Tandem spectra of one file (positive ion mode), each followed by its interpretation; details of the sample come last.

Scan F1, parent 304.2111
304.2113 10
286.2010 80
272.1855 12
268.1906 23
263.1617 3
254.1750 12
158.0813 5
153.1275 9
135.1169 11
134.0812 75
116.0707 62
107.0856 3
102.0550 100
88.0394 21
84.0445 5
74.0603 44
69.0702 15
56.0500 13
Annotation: Level 3: related to the [M+H]+ ion of 3-hydroxypentanoyl homoserine, CCC(O)CC(=O)NC(CCO)C(=O)O, with +C6H12 (+84.0939 Da). So [M+H]+ of C15H29NO5. Elutes at 3.7 min.
Fragment ions: 304.2113: C15H30NO5+ (precursor); 286.2010: C15H28NO4+; 272.1855: C14H26NO4+; 268.1906: C15H26NO3+; 254.1750: C14H24NO3+; 158.0813: C7H12NO3+; 153.1275: C10H17O+; 134.0812: C5H12NO3+; 116.0707: C5H10NO2+; 102.0550: C4H8NO2+; 88.0394: C3H6NO2+; 84.0445: C4H6NO+; 74.0603: C3H8NO+; 56.0500: C3H6N+

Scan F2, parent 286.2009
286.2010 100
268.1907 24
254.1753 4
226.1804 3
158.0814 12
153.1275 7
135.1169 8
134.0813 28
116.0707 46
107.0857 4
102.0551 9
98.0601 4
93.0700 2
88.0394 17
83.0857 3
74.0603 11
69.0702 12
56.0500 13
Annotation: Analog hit: 3-hydroxy-C10-homoserine lactone | CCCCCCCC(O)CC(=O)NC1CCOC1=O | [M+H]+ | delta +14.0157 | +CH2. So [M+H]+ of C15H27NO4. Treat the relationship as a lead only. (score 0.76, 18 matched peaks) Possibly an in-source product of F1. Elutes at 3.7 min.
Fragment ions: 286.2010: C15H28NO4+ (precursor); 268.1907: C15H26NO3+; 254.1753: C14H24NO3+; 153.1275: C10H17O+; 135.1169: C10H15+; 116.0707: C5H10NO2+; 107.0857: C8H11+; 102.0551: C4H8NO2+; 98.0601: C5H8NO+; 93.0700: C7H9+; 88.0394: C3H6NO2+; 83.0857: C6H11+; 74.0603: C3H8NO+; 69.0702: C5H9+; 56.0500: C3H6N+

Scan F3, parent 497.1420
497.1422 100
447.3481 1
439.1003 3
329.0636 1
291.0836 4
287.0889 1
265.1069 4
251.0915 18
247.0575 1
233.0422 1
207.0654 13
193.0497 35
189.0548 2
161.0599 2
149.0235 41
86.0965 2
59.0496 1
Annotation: Ion C24H26NaO10+, likely [M+Na]+ of C24H26O10; structure open. Estimated probability 0.99. Elutes at 3.9 min.
Fragment ions: 497.1422: C24H26NaO10+ (precursor); 291.0836: C13H16NaO6+; 265.1069: C14H17O5+; 251.0915: C13H15O5+; 207.0654: C11H11O4+; 193.0497: C10H9O4+; 189.0548: C11H9O3+; 161.0599: C10H9O2+; 149.0235: C8H5O3+

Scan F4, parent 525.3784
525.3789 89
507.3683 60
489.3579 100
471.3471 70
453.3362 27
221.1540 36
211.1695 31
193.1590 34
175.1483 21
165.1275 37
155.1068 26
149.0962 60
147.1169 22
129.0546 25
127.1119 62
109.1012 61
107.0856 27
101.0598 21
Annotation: Ion C30H53O7+, likely [M+H]+ of C30H52O7; structure open. Class: Prenol lipids. Estimated probability 0.82. Elutes at 4.0 min.
Fragment ions: 525.3789: C30H53O7+ (precursor); 507.3683: C30H51O6+; 489.3579: C30H49O5+; 471.3471: C30H47O4+; 453.3362: C30H45O3+; 221.1540: C14H21O2+; 211.1695: C13H23O2+; 193.1590: C13H21O+; 175.1483: C13H19+; 165.1275: C11H17O+; 155.1068: C9H15O2+; 149.0962: C10H13O+; 147.1169: C11H15+; 129.0546: C6H9O3+; 127.1119: C8H15O+; 109.1012: C8H13+; 107.0856: C8H11+; 101.0598: C5H9O2+

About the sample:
Organism: Methylobacter tundripaludum
Mass spectrometer: Q-Exactive
Preparation in this study: Q-Exactive LC-MS/MS with collision energy 15 or stepped; HPLC fractions of extract re-analysed.
Method: stepped collision energy
Data set: Methylobacter Natural Product Discovery
Repository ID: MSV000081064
